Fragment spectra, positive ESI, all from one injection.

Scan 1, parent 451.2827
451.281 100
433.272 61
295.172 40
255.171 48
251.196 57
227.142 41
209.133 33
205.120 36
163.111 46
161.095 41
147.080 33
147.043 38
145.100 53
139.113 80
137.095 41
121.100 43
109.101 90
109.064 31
Ion formula C29H39O4+; adduct and structure open. Estimated probability 0.98. It comes off at 5.2 min.
Peak formulas, by exact mass: m/z 109.064 C7H9O+; m/z 109.101 C8H13+; m/z 137.095 C9H13O+; m/z 145.100 C11H13+; m/z 147.043 C9H7O2+; m/z 147.080 C10H11O+; m/z 161.095 C11H13O+; m/z 163.111 C11H15O+; m/z 227.142 C16H19O+; m/z 433.272 C29H37O3+ loss of H2O; m/z 451.281 precursor

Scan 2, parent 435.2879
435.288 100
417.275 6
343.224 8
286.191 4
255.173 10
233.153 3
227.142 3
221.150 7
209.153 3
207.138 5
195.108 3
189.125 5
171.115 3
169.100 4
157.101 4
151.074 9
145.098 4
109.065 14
Ion formula C29H39O3+; adduct and structure open. Estimated probability 0.93. It comes off at 5.8 min.
Peak formulas, by exact mass: m/z 109.065 C7H9O+; m/z 151.074 C9H11O2+; m/z 157.101 C12H13+; m/z 169.100 C13H13+; m/z 207.138 C13H19O2+; m/z 209.153 C13H21O2+; m/z 227.142 C16H19O+; m/z 233.153 C15H21O2+; m/z 255.173 C18H23O+; m/z 286.191 C19H26O2+•; m/z 343.224 C22H31O3+ loss of C7H8; m/z 435.288 precursor

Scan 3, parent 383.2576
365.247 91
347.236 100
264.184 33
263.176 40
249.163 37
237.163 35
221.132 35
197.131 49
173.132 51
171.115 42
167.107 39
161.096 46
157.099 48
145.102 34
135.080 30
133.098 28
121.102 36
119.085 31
The ion is best explained as C25H35O3+. It comes off at 5.3 min.
Peak formulas, by exact mass: m/z 119.085 C9H11+; m/z 135.080 C9H11O+; m/z 161.096 C11H13O+; m/z 171.115 C13H15+; m/z 197.131 C15H17+; m/z 221.132 C17H17+; m/z 237.163 C18H21+; m/z 249.163 C19H21+; m/z 347.236 C25H31O+ loss of 2 H2O; m/z 365.247 C25H33O2+ loss of H2O

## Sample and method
Source given for the study: eudicotyledons
Acquired on: Maxis II q-TOF
Study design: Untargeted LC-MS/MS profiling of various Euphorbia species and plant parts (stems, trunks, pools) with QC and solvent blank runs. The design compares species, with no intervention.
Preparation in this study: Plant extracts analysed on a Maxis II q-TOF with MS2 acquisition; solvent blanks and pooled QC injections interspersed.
Study: Various plant parts
